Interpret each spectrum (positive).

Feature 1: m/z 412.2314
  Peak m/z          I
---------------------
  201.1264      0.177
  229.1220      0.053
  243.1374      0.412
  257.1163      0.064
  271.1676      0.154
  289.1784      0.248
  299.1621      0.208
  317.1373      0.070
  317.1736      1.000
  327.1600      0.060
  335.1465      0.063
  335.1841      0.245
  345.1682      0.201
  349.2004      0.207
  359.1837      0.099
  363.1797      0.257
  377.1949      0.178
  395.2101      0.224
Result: Ion C21H34NO7+, likely [M+NH4]+ of C21H30O7; structure open. Elutes at 8.1 min.
Peaks: 377.1949 C21H29O6+ loss of H2O + NH3; 363.1797 C20H27O6+ loss of CH7NO; 359.1837 C21H27O5+ loss of 2 H2O + NH3; 349.2004 C20H29O5+ loss of CH5NO2; 345.1682 C20H25O5+ loss of CH9NO2; 335.1841 C19H27O5+ loss of C2H7NO2; 335.1465 C18H23O6+ loss of C3H11NO; 317.1736 C19H25O4+ loss of C2H9NO3; 317.1373 C18H21O5+ loss of C3H13NO2; 299.1621 C19H23O3+ loss of C2H11NO4; 289.1784 C18H25O3+ loss of C3H9NO4; 271.1676 C18H23O2+ loss of C3H11NO5; 201.1264 C14H17O+

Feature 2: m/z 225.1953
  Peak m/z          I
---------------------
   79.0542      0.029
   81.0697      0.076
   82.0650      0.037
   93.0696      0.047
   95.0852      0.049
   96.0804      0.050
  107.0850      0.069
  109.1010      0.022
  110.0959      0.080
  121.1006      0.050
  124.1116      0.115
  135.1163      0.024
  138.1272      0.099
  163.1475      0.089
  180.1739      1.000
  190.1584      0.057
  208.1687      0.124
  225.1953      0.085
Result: Ion C13H25N2O+, likely [M+H]+ of C13H24N2O; structure open. Elutes at 8.2 min.
Peaks: 225.1953 precursor; 208.1687 C13H22NO+ loss of NH3; 190.1584 C13H20N+ loss of H2O + NH3; 180.1739 C12H22N+ loss of CH3NO; 163.1475 C12H19+ loss of CH6N2O; 138.1272 C9H16N+ loss of C4H9NO; 124.1116 C8H14N+ loss of C5H11NO; 121.1006 C9H13+ loss of C4H12N2O; 110.0959 C7H12N+ loss of C6H13NO; 107.0850 C8H11+ loss of C5H14N2O; 96.0804 C6H10N+ loss of C7H15NO; 95.0852 C7H11+ loss of C6H14N2O; 93.0696 C7H9+ loss of C6H16N2O; 81.0697 C6H9+ loss of C7H16N2O

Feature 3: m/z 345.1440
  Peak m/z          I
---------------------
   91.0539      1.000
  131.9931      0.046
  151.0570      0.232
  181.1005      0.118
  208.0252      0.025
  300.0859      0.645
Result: Ion C19H25N2S2+, likely [M+H]+ of C19H24N2S2; structure open. Likely class: Benzene and substituted derivatives. Elutes at 8.2 min.
Candidates for C19H24N2S2 [M+H]+, with the chance of each: 18% CN(C)CCSC(=S)N(Cc1ccccc1)Cc1ccccc1 (in silico); 82% not listed
Peaks: 300.0859 C17H18NS2+ loss of C2H7N; 181.1005 C14H13+ loss of C5H12N2S2; 151.0570 C9H11S+ loss of C10H14N2S; 131.9931 C4H6NS2+; 91.0539 C7H7+

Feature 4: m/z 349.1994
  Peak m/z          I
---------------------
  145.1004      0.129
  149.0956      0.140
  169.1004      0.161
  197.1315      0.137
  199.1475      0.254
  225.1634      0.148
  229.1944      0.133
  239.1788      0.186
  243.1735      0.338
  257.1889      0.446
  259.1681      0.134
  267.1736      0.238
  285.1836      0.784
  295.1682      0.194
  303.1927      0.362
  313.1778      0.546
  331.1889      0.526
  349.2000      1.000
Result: The ion is C20H29O5+. Elutes at 8.2 min.
Peaks: 349.2000 precursor; 331.1889 C20H27O4+ loss of H2O; 313.1778 C20H25O3+ loss of 2 H2O; 295.1682 C20H23O2+ loss of 3 H2O; 285.1836 C19H25O2+ loss of CH2O2 + H2O; 267.1736 C19H23O+ loss of CH6O4; 259.1681 C17H23O2+ loss of C3H6O3; 257.1889 C18H25O+ loss of C2H4O4; 243.1735 C17H23O+ loss of C3H6O4; 239.1788 C18H23+ loss of C2H6O5; 229.1944 C17H25+ loss of C3H4O5; 225.1634 C17H21+ loss of C3H8O5; 199.1475 C15H19+ loss of C5H10O5; 197.1315 C15H17+ loss of C5H12O5; 169.1004 C13H13+ loss of C7H16O5; 149.0956 C10H13O+; 145.1004 C11H13+

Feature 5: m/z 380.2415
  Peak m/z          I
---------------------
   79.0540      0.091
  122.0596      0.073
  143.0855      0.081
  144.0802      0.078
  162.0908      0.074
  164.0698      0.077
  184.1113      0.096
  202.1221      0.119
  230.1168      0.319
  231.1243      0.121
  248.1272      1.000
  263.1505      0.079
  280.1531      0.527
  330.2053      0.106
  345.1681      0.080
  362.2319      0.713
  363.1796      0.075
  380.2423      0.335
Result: The ion is C21H34NO5+. Elutes at 8.4 min.
Peaks: 380.2423 precursor; 362.2319 C21H32NO4+ loss of H2O; 330.2053 C20H28NO3+ loss of CH6O2; 280.1531 C15H22NO4+ loss of C6H12O; 248.1272 C14H18NO3+ loss of C7H16O2; 231.1243 C14H17NO2+•; 202.1221 C13H16NO+ loss of C8H18O4; 184.1113 C13H14N+ loss of C8H20O5; 164.0698 C9H10NO2+; 162.0908 C10H12NO+; 144.0802 C10H10N+; 143.0855 C11H11+; 122.0596 C7H8NO+; 79.0540 C6H7+

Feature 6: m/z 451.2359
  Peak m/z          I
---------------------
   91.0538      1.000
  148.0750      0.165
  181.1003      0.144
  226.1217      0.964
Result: The ion is C30H31N2O2+. Elutes at 9.0 min.
Peaks: 226.1217 C15H16NO+; 181.1003 C14H13+; 148.0750 C9H10NO+; 91.0538 C7H7+

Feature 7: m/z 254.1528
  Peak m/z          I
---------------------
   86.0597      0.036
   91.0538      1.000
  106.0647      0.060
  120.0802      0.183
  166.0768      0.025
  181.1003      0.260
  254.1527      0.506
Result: Ion C17H20NO+, likely [M+H]+ of C17H19NO; structure open. Likely class: Benzene and substituted derivatives. Elutes at 9.7 min.
Candidates for C17H19NO [M+H]+, with the chance of each: 37% N,N-dibenzylpropanamide, CCC(=O)N(Cc1ccccc1)Cc1ccccc1; 63% not listed
Peaks: 254.1527 precursor; 181.1003 C14H13+ loss of C3H7NO; 120.0802 C8H10N+ loss of C9H10O; 106.0647 C7H8N+ loss of C10H12O; 91.0538 C7H7+ loss of C10H13NO

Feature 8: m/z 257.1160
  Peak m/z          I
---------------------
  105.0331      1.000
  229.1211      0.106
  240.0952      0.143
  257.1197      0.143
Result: The ion is C16H17O3+. Elutes at 9.7 min.
Peaks: 229.1211 C15H17O2+ loss of CO; 105.0331 C7H5O+ loss of C9H12O2

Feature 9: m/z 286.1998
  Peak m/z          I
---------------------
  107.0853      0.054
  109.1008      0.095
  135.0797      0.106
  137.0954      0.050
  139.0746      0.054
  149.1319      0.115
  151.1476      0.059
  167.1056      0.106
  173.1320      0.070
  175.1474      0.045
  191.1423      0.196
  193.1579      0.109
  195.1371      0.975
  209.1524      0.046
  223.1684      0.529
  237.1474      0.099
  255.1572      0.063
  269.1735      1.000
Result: The ion is C15H28NO4+. Elutes at 9.8 min.
Peaks: 269.1735 C15H25O4+ loss of NH3; 255.1572 C14H23O4+ loss of CH5N; 237.1474 C14H21O3+ loss of CH7NO; 223.1684 C14H23O2+ loss of CH5NO2; 209.1524 C13H21O2+ loss of C2H7NO2; 195.1371 C12H19O2+ loss of C3H9NO2; 193.1579 C13H21O+ loss of C2H7NO3; 191.1423 C13H19O+ loss of C2H9NO3; 175.1474 C13H19+ loss of C2H9NO4; 173.1320 C13H17+ loss of C2H11NO4; 167.1056 C10H15O2+ loss of C5H13NO2; 151.1476 C11H19+ loss of C4H9NO4; 149.1319 C11H17+ loss of C4H11NO4; 139.0746 C8H11O2+ loss of C7H17NO2; 137.0954 C9H13O+ loss of C6H15NO3; 135.0797 C9H11O+ loss of C6H17NO3; 109.1008 C8H13+ loss of C7H15NO4; 107.0853 C8H11+ loss of C7H17NO4

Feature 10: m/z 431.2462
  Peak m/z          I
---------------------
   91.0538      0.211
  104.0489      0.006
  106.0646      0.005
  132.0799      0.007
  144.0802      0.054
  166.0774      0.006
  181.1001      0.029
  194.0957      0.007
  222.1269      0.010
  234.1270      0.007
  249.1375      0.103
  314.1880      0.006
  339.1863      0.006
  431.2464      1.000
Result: The ion is C31H31N2+. Elutes at 9.9 min.
Peaks: 431.2464 precursor; 249.1375 C17H17N2+ loss of C14H14; 222.1269 C16H16N+; 181.1001 C14H13+; 144.0802 C10H10N+; 91.0538 C7H7+

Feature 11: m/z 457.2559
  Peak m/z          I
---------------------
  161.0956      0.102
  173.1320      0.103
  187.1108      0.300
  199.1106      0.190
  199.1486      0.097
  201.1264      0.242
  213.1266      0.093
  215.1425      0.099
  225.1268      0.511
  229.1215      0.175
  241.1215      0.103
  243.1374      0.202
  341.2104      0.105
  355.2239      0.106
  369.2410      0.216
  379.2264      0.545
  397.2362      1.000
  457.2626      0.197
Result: The ion is C27H37O6+. Elutes at 10.0 min.
Peaks: 397.2362 C25H33O4+ loss of C2H4O2; 379.2264 C25H31O3+ loss of C2H6O3; 369.2410 C24H33O3+ loss of C3H4O3; 341.2104 C22H29O3+ loss of C5H8O3; 243.1374 C16H19O2+; 241.1215 C16H17O2+; 229.1215 C15H17O2+; 225.1268 C16H17O+; 215.1425 C15H19O+; 213.1266 C15H17O+; 201.1264 C14H17O+; 199.1106 C14H15O+; 187.1108 C13H15O+; 173.1320 C13H17+; 161.0956 C11H13O+

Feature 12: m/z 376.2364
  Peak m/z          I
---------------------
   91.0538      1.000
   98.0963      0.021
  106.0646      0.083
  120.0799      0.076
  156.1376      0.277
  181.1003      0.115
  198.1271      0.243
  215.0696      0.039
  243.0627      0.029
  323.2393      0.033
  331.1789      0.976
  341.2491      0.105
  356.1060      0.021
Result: Ion formula probably C24H30N3O+. Elutes at 10.0 min.
Peaks: 331.1789 C22H23N2O+ loss of C2H7N; 198.1271 C14H16N+ loss of C10H14N2O; 181.1003 C14H13+ loss of C10H17N3O; 156.1376 C9H18NO+; 120.0799 C8H10N+; 106.0646 C7H8N+; 91.0538 C7H7+

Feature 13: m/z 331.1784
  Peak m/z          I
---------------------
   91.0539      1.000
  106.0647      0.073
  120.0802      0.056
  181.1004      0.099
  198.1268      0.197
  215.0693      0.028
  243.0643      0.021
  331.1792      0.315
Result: Ion C22H23N2O+, likely [M+H]+ of C22H22N2O; structure open. Elutes at 10.0 min.
Peaks: 331.1792 precursor; 198.1268 C14H16N+ loss of C8H7NO; 181.1004 C14H13+ loss of C8H10N2O; 120.0802 C8H10N+; 106.0647 C7H8N+; 91.0539 C7H7+

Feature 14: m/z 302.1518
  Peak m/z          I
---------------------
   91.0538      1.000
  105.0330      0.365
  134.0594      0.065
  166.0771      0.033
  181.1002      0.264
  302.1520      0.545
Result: The ion is C21H20NO+. Likely class: Benzene and substituted derivatives. Elutes at 10.2 min.
Peaks: 302.1520 precursor; 181.1002 C14H13+ loss of C7H7NO; 134.0594 C8H8NO+ loss of C13H12; 105.0330 C7H5O+ loss of C14H15N; 91.0538 C7H7+

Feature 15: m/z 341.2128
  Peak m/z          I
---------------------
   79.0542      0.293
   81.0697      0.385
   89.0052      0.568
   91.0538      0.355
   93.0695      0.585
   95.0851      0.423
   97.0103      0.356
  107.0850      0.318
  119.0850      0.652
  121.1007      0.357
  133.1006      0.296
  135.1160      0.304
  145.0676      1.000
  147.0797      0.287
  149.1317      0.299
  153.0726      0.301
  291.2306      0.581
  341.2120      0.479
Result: Ion formula probably C19H33O3S+. Elutes at 10.2 min.
Peaks: 341.2120 precursor; 291.2306 C19H31O2+ loss of H2OS; 153.0726 C9H13S+ loss of C10H20O3; 149.1317 C11H17+ loss of C8H16O3S; 147.0797 C10H11O+ loss of C9H22O2S; 145.0676 C7H13OS+ loss of C12H20O2; 135.1160 C10H15+; 133.1006 C10H13+; 121.1007 C9H13+; 119.0850 C9H11+; 107.0850 C8H11+; 97.0103 C5H5S+; 95.0851 C7H11+; 93.0695 C7H9+; 91.0538 C7H7+; 89.0052 C3H5OS+; 81.0697 C6H9+; 79.0542 C6H7+

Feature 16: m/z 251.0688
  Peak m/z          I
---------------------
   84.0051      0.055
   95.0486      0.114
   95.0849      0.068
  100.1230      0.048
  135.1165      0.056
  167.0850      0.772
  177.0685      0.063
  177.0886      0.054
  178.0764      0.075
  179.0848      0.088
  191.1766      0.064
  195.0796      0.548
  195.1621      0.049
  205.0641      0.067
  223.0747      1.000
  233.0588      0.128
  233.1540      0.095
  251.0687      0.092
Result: The ion is C16H11O3+. Elutes at 10.2 min.
Peaks: 251.0687 precursor; 233.0588 C16H9O2+ loss of H2O; 223.0747 C15H11O2+ loss of CO; 205.0641 C15H9O+ loss of CH2O2; 195.0796 C14H11O+ loss of C2O2; 179.0848 C14H11+ loss of C2O3; 177.0685 C14H9+ loss of C2H2O3; 167.0850 C13H11+ loss of C3O3

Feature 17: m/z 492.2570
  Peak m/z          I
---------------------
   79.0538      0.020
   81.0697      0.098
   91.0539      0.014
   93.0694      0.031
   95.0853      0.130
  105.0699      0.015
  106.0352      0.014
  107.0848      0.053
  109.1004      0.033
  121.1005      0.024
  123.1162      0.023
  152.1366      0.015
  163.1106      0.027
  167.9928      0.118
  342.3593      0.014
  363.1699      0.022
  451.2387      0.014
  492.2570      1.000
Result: The ion is C26H38NO8+. Elutes at 10.2 min.
Peaks: 492.2570 precursor; 163.1106 C11H15O+; 123.1162 C9H15+; 121.1005 C9H13+; 109.1004 C8H13+; 107.0848 C8H11+; 105.0699 C8H9+; 95.0853 C7H11+; 93.0694 C7H9+; 91.0539 C7H7+; 81.0697 C6H9+; 79.0538 C6H7+

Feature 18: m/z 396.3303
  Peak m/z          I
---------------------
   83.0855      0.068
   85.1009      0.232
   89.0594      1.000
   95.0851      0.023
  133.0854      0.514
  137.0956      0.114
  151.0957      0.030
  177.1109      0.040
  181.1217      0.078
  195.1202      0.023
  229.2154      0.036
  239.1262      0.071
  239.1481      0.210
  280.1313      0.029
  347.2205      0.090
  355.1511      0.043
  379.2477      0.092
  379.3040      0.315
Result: Ion C20H46NO6+, likely [M+NH4]+ of C20H42O6; structure open. Elutes at 10.3 min.
Candidates for C20H42O6 [M+NH4]+, with the chance of each: 52% 2-[2-[2-[2-(2-decoxyethoxy)ethoxy]ethoxy]ethoxy]ethanol, CCCCCCCCCCOCCOCCOCCOCCOCCO; 6% CCCCC(C)CCCCOCCOCCOCCOCCOCCO; 5% CCCCCCC(C)CCOCCOCCOCCOCCOCCO; 4% CC(C)CCCCCCCOCCOCCOCCOCCOCCO; 4% CCCCCC(C)CCCOCCOCCOCCOCCOCCO; 29% not listed
Peaks: 379.3040 C20H43O6+ loss of NH3; 239.1481 C10H23O6+ loss of C10H23N; 181.1217 C11H17O2+; 177.1109 C8H17O4+; 137.0956 C9H13O+; 133.0854 C6H13O3+; 89.0594 C4H9O2+; 85.1009 C6H13+; 83.0855 C6H11+

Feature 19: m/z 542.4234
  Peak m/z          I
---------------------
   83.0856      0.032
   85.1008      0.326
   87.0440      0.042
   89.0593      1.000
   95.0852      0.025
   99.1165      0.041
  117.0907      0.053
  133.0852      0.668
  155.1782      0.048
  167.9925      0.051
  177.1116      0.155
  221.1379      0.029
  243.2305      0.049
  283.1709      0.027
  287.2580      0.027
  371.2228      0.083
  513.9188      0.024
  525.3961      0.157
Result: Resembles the [M+NH4]+ spectrum of Polidocanol (CCCCCCCCCCCCOCCOCCOCCOCCOCCOCCOCCOCCOCCO, m/z 600.4681); the precursor differs by -C3H6O. That gives C27H56O9 ([M+NH4]+). The formula is firmer than the structure. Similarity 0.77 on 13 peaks. Elutes at 10.4 min.
Peaks: 525.3961 C27H57O9+ loss of NH3; 243.2305 C15H31O2+; 221.1379 C10H21O5+; 177.1116 C8H17O4+; 155.1782 C11H23+; 133.0852 C6H13O3+; 117.0907 C6H13O2+; 99.1165 C7H15+; 89.0593 C4H9O2+; 87.0440 C4H7O2+; 85.1008 C6H13+; 83.0856 C6H11+

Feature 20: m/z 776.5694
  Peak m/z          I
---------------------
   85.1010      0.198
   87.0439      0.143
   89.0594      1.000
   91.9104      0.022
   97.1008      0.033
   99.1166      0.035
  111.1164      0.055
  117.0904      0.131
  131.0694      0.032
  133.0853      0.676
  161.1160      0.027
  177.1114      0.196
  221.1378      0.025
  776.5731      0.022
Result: Ion C38H82NO14+, likely [M+NH4]+ of C38H78O14; structure open. Likely class: Organooxygen compounds. Elutes at 10.5 min.
Candidates for C38H78O14 [M+NH4]+, with the chance of each: 30% CCCCCCCCCCCCOCCOCCOCCOCCOCCOCCOCCOCCOCCOCCOCCOCCOCCO; 70% not listed
Peaks: 776.5731 precursor; 177.1114 C8H17O4+; 133.0853 C6H13O3+; 117.0904 C6H13O2+; 111.1164 C8H15+; 89.0594 C4H9O2+; 87.0439 C4H7O2+; 85.1010 C6H13+

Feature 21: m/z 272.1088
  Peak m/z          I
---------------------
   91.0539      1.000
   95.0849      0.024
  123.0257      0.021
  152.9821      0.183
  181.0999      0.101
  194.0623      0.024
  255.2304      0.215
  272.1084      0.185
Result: The ion is C16H18NOS+. Likely class: Benzene and substituted derivatives. Elutes at 10.5 min.
Peaks: 272.1084 precursor; 181.0999 C14H13+ loss of C2H5NOS; 91.0539 C7H7+ loss of C9H11NOS

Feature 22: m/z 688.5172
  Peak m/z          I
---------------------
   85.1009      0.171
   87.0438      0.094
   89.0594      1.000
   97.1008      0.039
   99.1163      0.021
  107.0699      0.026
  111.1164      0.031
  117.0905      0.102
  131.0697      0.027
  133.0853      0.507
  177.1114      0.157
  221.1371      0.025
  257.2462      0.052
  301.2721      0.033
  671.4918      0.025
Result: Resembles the [M+NH4]+ spectrum of Polidocanol (CCCCCCCCCCCCOCCOCCOCCOCCOCCOCCOCCOCCOCCO, m/z 600.4681); the precursor differs by +C4H8O2. So [M+NH4]+ of C34H70O12. The scaffold is a hypothesis. Elutes at 10.8 min.
Peaks: 671.4918 C34H71O12+ loss of NH3; 301.2721 C18H37O3+; 257.2462 C16H33O2+; 221.1371 C10H21O5+; 177.1114 C8H17O4+; 133.0853 C6H13O3+; 131.0697 C6H11O3+; 117.0905 C6H13O2+; 111.1164 C8H15+; 107.0699 C4H11O3+; 99.1163 C7H15+; 97.1008 C7H13+; 89.0594 C4H9O2+; 87.0438 C4H7O2+; 85.1009 C6H13+

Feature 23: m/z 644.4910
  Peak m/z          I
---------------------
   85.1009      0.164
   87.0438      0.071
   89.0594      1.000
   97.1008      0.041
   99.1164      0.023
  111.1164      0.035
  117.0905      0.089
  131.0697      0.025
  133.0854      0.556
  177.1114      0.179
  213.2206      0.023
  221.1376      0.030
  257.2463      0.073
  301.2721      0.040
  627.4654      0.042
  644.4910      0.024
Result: Level 3: related to the [M+NH4]+ ion of Polidocanol, CCCCCCCCCCCCOCCOCCOCCOCCOCCOCCOCCOCCOCCO, with +C2H4O (+44.0262 Da). Formula C32H66O11, [M+NH4]+. The scaffold is a hypothesis. Elutes at 10.8 min.
Peaks: 644.4910 precursor; 627.4654 C32H67O11+ loss of NH3; 301.2721 C18H37O3+; 257.2463 C16H33O2+; 221.1376 C10H21O5+; 213.2206 C14H29O+; 177.1114 C8H17O4+; 133.0854 C6H13O3+; 131.0697 C6H11O3+; 117.0905 C6H13O2+; 111.1164 C8H15+; 99.1164 C7H15+; 97.1008 C7H13+; 89.0594 C4H9O2+; 87.0438 C4H7O2+; 85.1009 C6H13+

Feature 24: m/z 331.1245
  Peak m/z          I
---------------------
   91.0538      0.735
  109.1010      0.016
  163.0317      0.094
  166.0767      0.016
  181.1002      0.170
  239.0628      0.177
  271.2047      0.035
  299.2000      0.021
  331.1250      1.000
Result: Ion formula probably C21H19N2S+. Elutes at 10.8 min.
Peaks: 331.1250 precursor; 239.0628 C14H11N2S+ loss of C7H8; 181.1002 C14H13+ loss of C7H6N2S; 163.0317 C8H7N2S+ loss of C13H12; 91.0538 C7H7+

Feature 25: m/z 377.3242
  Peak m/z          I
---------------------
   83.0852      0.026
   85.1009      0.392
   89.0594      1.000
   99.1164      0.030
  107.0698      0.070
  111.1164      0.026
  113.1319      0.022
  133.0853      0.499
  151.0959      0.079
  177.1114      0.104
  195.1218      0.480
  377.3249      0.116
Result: The ion is C21H45O5+. Likely class: Organooxygen compounds. Elutes at 10.9 min.
Peaks: 377.3249 precursor; 195.1218 C8H19O5+ loss of C13H26; 151.0959 C6H15O4+; 107.0698 C4H11O3+; 85.1009 C6H13+

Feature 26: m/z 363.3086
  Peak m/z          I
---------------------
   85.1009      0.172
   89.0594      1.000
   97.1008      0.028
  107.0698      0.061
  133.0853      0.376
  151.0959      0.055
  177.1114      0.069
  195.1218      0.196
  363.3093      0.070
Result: The ion is C20H43O5+. Likely class: Organooxygen compounds. Elutes at 10.9 min.
Peaks: 363.3093 precursor; 195.1218 C8H19O5+ loss of C12H24; 151.0959 C6H15O4+; 107.0698 C4H11O3+; 85.1009 C6H13+

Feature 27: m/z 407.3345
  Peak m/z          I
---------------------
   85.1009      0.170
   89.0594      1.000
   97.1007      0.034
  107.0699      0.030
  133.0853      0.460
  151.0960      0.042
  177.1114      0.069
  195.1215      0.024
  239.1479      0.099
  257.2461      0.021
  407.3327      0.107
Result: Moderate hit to Laureth-5, CCCCCCCCCCCCOCCOCCOCCOCCOCCO; C22H46O6 as [M+H]+. The formula is firmer than the structure. Chain, branch and double-bond positions are not determined. (Organic oxygen compounds > Organooxygen compounds). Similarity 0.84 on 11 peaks. Elutes at 10.9 min.
Peaks: 407.3327 precursor; 239.1479 C10H23O6+ loss of C12H24; 195.1215 C8H19O5+; 151.0960 C6H15O4+; 97.1007 C7H13+; 85.1009 C6H13+

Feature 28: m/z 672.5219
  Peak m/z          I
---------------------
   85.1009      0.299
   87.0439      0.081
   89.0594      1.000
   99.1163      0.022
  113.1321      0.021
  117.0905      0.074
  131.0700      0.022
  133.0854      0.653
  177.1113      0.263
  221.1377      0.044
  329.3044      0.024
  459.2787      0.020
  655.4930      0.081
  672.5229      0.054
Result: Ion C34H74NO11+, likely [M+NH4]+ of C34H70O11; structure open. Likely class: Organooxygen compounds. Elutes at 10.9 min.
Candidates for C34H70O11 [M+NH4]+, with the chance of each: 50% CCCCCCCCCCCCCCOCCOCCOCCOCCOCCOCCOCCOCCOCCOCCO; 50% not listed
Peaks: 672.5229 precursor; 221.1377 C10H21O5+; 177.1113 C8H17O4+; 133.0854 C6H13O3+; 117.0905 C6H13O2+; 89.0594 C4H9O2+; 87.0439 C4H7O2+; 85.1009 C6H13+

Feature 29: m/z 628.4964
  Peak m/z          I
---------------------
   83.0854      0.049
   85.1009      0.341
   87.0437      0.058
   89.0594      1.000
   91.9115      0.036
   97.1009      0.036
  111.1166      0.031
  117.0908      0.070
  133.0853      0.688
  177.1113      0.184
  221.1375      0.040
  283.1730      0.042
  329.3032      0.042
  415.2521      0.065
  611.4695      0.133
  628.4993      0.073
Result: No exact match. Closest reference: Polidocanol, CCCCCCCCCCCCOCCOCCOCCOCCOCCOCCOCCOCCOCCO ([M+NH4]+ 600.4681), shifted by +28.0313 (+C2H4). Ion C32H70NO10+, neutral C32H66O10. Reads as C2H4 more (chain two carbons longer, or two methyls). Treat the relationship as a lead only. Elutes at 10.9 min.
Peaks: 628.4993 precursor; 611.4695 C32H67O10+ loss of NH3; 415.2521 C18H39O10+; 329.3032 C20H41O3+; 283.1730 C12H27O7+; 221.1375 C10H21O5+; 177.1113 C8H17O4+; 133.0853 C6H13O3+; 117.0908 C6H13O2+; 111.1166 C8H15+; 97.1009 C7H13+; 89.0594 C4H9O2+; 87.0437 C4H7O2+; 85.1009 C6H13+; 83.0854 C6H11+

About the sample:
Source given for the study: environmental samples
Mass spectrometer: Q Exactive
Extract: solid phase extraction (PPL), methanol
Setting: Amazon rain-forest soil
Material: soil dissolved organic matter
Method: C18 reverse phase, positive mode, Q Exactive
Project: Soil DOM
